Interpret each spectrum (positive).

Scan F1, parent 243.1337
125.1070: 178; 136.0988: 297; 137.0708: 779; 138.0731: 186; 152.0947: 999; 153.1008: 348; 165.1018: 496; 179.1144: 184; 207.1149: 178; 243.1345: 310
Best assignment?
Ion C11H19N2O4+, likely [M+H]+ of C11H18N2O4; structure open. Class: Diazines. RT 2.9 min.
Peak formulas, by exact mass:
  125.1070 C7H13N2+
  136.0988 C8H12N2+•
  137.0708 C7H9N2O+
  152.0947 C8H12N2O+•
  165.1018 C9H13N2O+
  243.1345 C11H19N2O4+ (precursor)

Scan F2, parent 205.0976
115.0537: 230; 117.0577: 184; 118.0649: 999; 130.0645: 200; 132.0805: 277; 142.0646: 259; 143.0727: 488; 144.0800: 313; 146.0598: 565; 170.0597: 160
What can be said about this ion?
Level 2: Tryptophan | C11H12N2O2 | [M+H]+ | NC(Cc1c[nH]c2ccccc12)C(=O)O. RT 2.2 min.
Peak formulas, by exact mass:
  115.0537 C9H7+
  117.0577 C8H7N+•
  118.0649 C8H8N+ (piece *c1c[nH]c2ccccc12)
  130.0645 C9H8N+ indolylmethyl (quinolinium)
  132.0805 C9H10N+ (piece *Cc1c[nH]c2ccccc12)
  142.0646 C10H8N+
  143.0727 C10H9N+•
  144.0800 C10H10N+
  146.0598 C9H8NO+
  170.0597 C11H8NO+

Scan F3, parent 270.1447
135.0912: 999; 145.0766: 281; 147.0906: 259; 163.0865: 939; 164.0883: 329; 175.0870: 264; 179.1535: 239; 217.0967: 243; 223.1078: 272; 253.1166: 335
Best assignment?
Ion C12H20N3O4+, likely [M+H]+ of C12H19N3O4; structure open. RT 1.6 min.
Peak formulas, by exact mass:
  135.0912 C8H11N2+
  145.0766 C9H9N2+
  147.0906 C9H11N2+
  163.0865 C9H11N2O+
  175.0870 C10H11N2O+
  179.1535 C11H19N2+
  217.0967 C12H13N2O2+
  223.1078 C11H15N2O3+
  253.1166 C12H17N2O4+

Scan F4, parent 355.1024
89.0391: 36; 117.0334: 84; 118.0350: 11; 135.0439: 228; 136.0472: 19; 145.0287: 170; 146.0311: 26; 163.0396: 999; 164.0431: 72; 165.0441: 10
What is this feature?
Chlorogenic Acid, C16H18O9, [M+H]+, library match (level 2). SMILES C(=CC(=O)OC1CC(O)(C(=O)O)CC(O)C1O)c1ccc(O)c(O)c1 Alternative with the same formula: Cryptochlorogenic acid (O=C(C=Cc1ccc(O)c(O)c1)OC1C(O)CC(O)(C(=O)O)CC1O). RT 3.3 min.
Peak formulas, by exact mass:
  89.0391 C7H5+
  117.0334 C8H5O+
  135.0439 C8H7O2+
  145.0287 C9H5O2+
  163.0396 C9H7O3+

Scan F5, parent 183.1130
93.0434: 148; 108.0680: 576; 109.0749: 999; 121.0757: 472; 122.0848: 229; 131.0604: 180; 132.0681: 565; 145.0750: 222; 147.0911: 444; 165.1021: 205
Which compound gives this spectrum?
Ion C9H15N2O2+, likely [M+H]+ of C9H14N2O2; structure open. RT 2.8 min.
Peak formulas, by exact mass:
  108.0680 C6H8N2+•
  109.0749 C6H9N2+
  121.0757 C7H9N2+
  122.0848 C7H10N2+•
  131.0604 C8H7N2+
  132.0681 C8H8N2+•
  147.0911 C9H11N2+
  165.1021 C9H13N2O+

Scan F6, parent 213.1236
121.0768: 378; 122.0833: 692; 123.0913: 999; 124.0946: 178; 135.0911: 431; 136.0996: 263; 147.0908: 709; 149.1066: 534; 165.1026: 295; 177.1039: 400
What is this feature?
Ion C10H17N2O3+, likely [M+H]+ of C10H16N2O3; structure open. Class: Diazines. RT 2.1 min.
Peak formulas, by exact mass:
  121.0768 C7H9N2+
  122.0833 C7H10N2+•
  123.0913 C7H11N2+
  135.0911 C8H11N2+
  136.0996 C8H12N2+•
  147.0908 C9H11N2+
  149.1066 C9H13N2+
  165.1026 C9H13N2O+
Ranked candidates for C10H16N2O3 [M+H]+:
  4-(5,6-dimethylpyrazin-2-yl)butane-1,2,3-triol, Cc1ncc(CC(O)C(O)CO)nc1C, p=0.13
  Cc1cnc(C)c(CC(O)C(O)CO)n1 (in silico), p=0.06
  Cc1cnc(CC(O)C(O)CO)c(C)n1 (in silico), p=0.03
  none of these, p=0.78

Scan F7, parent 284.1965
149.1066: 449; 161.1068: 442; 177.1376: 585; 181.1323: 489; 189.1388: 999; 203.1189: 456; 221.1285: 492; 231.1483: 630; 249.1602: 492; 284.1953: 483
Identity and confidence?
Ion C14H26N3O3+, likely [M+H]+ of C14H25N3O3; structure open. RT 2.5 min.
Peak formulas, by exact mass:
  149.1066 C9H13N2+
  177.1376 C11H17N2+
  181.1323 C10H17N2O+
  189.1388 C12H17N2+
  203.1189 C12H15N2O+
  221.1285 C12H17N2O2+
  231.1483 C14H19N2O+
  249.1602 C14H21N2O2+
  284.1953 C14H26N3O3+ (precursor)

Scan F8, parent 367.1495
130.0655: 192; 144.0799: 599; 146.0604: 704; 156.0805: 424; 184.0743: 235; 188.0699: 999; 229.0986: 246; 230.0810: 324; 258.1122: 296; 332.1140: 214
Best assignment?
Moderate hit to 1-beta-D-Glucopyranosyl-L-tryptophan, NC(Cc1cn(C2OC(CO)C(O)C(O)C2O)c2ccccc12)C(=O)O; C17H22N2O7 as [M+H]+. The formula is firmer than the structure. RT 2.9 min.
Peak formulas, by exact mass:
  130.0655 C9H8N+
  144.0799 C10H10N+
  146.0604 C9H8NO+
  156.0805 C11H10N+
  184.0743 C12H10NO+
  188.0699 C11H10NO2+
  229.0986 C13H13N2O2+
  230.0810 C13H12NO3+
  258.1122 C15H16NO3+
  332.1140 C17H18NO6+

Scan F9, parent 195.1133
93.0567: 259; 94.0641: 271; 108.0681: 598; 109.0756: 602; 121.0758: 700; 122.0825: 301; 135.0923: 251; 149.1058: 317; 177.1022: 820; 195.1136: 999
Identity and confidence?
Ion C10H15N2O2+, likely [M+H]+ of C10H14N2O2; structure open. RT 2.0 min.
Peak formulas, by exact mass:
  93.0567 C6H7N+•
  94.0641 C6H8N+
  108.0681 C6H8N2+•
  109.0756 C6H9N2+
  121.0758 C7H9N2+
  122.0825 C7H10N2+•
  135.0923 C8H11N2+
  177.1022 C10H13N2O+
  195.1136 C10H15N2O2+ (precursor)

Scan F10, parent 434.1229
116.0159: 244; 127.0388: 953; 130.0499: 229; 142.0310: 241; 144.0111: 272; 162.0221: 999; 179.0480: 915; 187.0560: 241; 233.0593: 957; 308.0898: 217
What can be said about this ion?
Ion C16H24N3O9S+, likely [M+H]+ of C16H23N3O9S; structure open. RT 1.6 min.
Peak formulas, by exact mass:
  116.0159 C4H6NOS+
  127.0388 C6H7O3+
  130.0499 C5H8NO3+
  142.0310 C6H8NOS+
  144.0111 C5H6NO2S+
  162.0221 C5H8NO3S+

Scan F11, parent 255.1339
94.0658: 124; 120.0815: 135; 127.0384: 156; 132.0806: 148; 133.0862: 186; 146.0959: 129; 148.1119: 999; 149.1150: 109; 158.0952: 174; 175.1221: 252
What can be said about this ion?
Ion C12H19N2O4+, likely [M+H]+ of C12H18N2O4; structure open. RT 2.2 min.
Peak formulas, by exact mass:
  94.0658 C6H8N+
  120.0815 C8H10N+
  127.0384 C6H7O3+
  132.0806 C9H10N+
  133.0862 C6H13O3+
  146.0959 C10H12N+
  148.1119 C10H14N+
  158.0952 C11H12N+
  175.1221 C11H15N2+
Ranked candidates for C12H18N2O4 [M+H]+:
  pyrraline, NC(CCCCn1c(C=O)ccc1CO)C(=O)O, p=0.30
  none of these, p=0.70

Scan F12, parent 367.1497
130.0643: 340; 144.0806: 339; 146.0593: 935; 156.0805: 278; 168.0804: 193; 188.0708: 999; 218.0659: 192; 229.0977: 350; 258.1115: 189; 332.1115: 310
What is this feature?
[M+H]+, C17H22N2O7, NC(Cc1cn(C2OC(CO)C(O)C(O)C2O)c2ccccc12)C(=O)O, 1-beta-D-Glucopyranosyl-L-tryptophan [level 2]. RT 2.4 min.
Peak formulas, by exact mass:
  130.0643 C9H8N+ indolylmethyl (quinolinium)
  144.0806 C10H10N+
  146.0593 C9H8NO+
  156.0805 C11H10N+
  168.0804 C12H10N+
  188.0708 C11H10NO2+
  218.0659 C8H12NO6+
  229.0977 C13H13N2O2+
  258.1115 C15H16NO3+
  332.1115 C17H18NO6+

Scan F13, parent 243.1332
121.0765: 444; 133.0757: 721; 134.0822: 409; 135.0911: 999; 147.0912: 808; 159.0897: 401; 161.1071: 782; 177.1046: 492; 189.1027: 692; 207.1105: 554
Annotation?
Ion C11H19N2O4+, likely [M+H]+ of C11H18N2O4; structure open. RT 1.5 min.
Peak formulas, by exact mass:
  121.0765 C7H9N2+
  133.0757 C8H9N2+
  134.0822 C5H12NO3+
  135.0911 C8H11N2+
  147.0912 C9H11N2+
  161.1071 C10H13N2+
  189.1027 C11H13N2O+

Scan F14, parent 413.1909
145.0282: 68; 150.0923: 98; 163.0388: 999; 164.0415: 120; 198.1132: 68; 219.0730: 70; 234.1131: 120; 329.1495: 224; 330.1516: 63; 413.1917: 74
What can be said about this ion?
Ion C19H29N2O8+, likely [M+H]+ of C19H28N2O8; structure open. Class: Cinnamic acids and derivatives. RT 3.1 min.
Peak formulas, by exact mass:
  145.0282 C9H5O2+
  150.0923 C9H12NO+
  163.0388 C9H7O3+
  198.1132 C10H16NO3+
  234.1131 C13H16NO3+
  329.1495 C18H21N2O4+
  413.1917 C19H29N2O8+ (precursor)
Ranked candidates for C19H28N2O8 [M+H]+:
  O=C(C=Cc1ccc(O)c(O)c1)NCCCCNCC(=O)C(O)C(O)C(O)CO (in silico), p=0.18
  none of these, p=0.82

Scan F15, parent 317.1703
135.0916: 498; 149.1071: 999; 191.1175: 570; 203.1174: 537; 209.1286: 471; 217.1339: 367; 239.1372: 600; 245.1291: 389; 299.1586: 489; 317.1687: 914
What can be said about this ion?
Ion C14H25N2O6+, likely [M+H]+ of C14H24N2O6; structure open. RT 1.9 min.
Peak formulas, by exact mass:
  135.0916 C8H11N2+
  149.1071 C9H13N2+
  191.1175 C11H15N2O+
  203.1174 C12H15N2O+
  209.1286 C11H17N2O2+
  217.1339 C13H17N2O+
  239.1372 C12H19N2O3+
  245.1291 C14H17N2O2+
  299.1586 C14H23N2O5+
  317.1687 C14H25N2O6+ (precursor)
Ranked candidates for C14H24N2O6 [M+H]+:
  CC(c1cnc(C(C)C(O)C(O)CO)cn1)C(O)C(O)CO, p=0.18
  none of these, p=0.82

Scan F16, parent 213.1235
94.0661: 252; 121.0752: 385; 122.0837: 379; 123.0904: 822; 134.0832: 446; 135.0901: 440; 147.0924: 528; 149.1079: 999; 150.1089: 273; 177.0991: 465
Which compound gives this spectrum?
Ion C10H17N2O3+, likely [M+H]+ of C10H16N2O3; structure open. RT 2.9 min.
Peak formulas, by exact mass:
  94.0661 C6H8N+
  121.0752 C7H9N2+
  122.0837 C7H10N2+•
  123.0904 C7H11N2+
  134.0832 C8H10N2+•
  147.0924 C9H11N2+
  149.1079 C9H13N2+
Ranked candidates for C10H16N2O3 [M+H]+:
  4-(5,6-dimethylpyrazin-2-yl)butane-1,2,3-triol, Cc1ncc(CC(O)C(O)CO)nc1C, p=0.11
  Cc1cnc(C)c(CC(O)C(O)CO)n1 (in silico), p=0.06
  Cc1cnc(CC(O)C(O)CO)c(C)n1 (in silico), p=0.03
  none of these, p=0.80

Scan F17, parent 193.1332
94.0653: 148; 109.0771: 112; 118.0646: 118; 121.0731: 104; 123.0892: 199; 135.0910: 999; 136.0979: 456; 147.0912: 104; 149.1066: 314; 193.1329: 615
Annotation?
Ion C11H17N2O+, likely [M+H]+ of C11H16N2O; structure open. RT 1.5 min.
Peak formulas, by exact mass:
  94.0653 C6H8N+
  109.0771 C6H9N2+
  118.0646 C8H8N+
  135.0910 C8H11N2+
  147.0912 C9H11N2+
  149.1066 C9H13N2+
  193.1329 C11H17N2O+ (precursor)

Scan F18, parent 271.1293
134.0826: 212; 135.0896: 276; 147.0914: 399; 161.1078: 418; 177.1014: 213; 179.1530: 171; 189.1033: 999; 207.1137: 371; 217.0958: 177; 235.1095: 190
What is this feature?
Ion C12H19N2O5+, likely [M+H]+ of C12H18N2O5; structure open. RT 3.3 min.
Peak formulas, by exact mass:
  134.0826 C8H10N2+•
  147.0914 C9H11N2+
  161.1078 C10H13N2+
  177.1014 C10H13N2O+
  189.1033 C11H13N2O+
  207.1137 C11H15N2O2+
  217.0958 C12H13N2O2+

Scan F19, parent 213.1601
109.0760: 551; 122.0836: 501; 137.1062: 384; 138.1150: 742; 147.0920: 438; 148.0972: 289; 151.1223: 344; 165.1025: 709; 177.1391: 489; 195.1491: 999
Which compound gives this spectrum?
Ion formula C11H21N2O2+; adduct and structure open. Class: Azoles. RT 1.5 min.
Peak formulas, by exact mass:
  109.0760 C6H9N2+
  122.0836 C7H10N2+•
  137.1062 C8H13N2+
  147.0920 C9H11N2+
  151.1223 C9H15N2+
  165.1025 C9H13N2O+
  177.1391 C11H17N2+
  195.1491 C11H19N2O+

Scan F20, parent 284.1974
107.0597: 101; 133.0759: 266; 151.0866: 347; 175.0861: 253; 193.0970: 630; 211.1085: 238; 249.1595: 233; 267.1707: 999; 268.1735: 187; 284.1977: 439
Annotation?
Ion formula C14H26N3O3+; adduct and structure open. RT 2.8 min.
Peak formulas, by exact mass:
  107.0597 C6H7N2+
  133.0759 C8H9N2+
  151.0866 C8H11N2O+
  211.1085 C10H15N2O3+
  249.1595 C14H21N2O2+
  267.1707 C14H23N2O3+
  284.1977 C14H26N3O3+ (precursor)

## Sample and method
Organism: Solanum tuberosum
MS platform: maXis Impact
Flesh color: Red
Strain: All Red
Material: potato tuber
Method: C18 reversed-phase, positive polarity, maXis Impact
Treatment: Chips
Title: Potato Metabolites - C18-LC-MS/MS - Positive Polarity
Tags: Potato metabolites
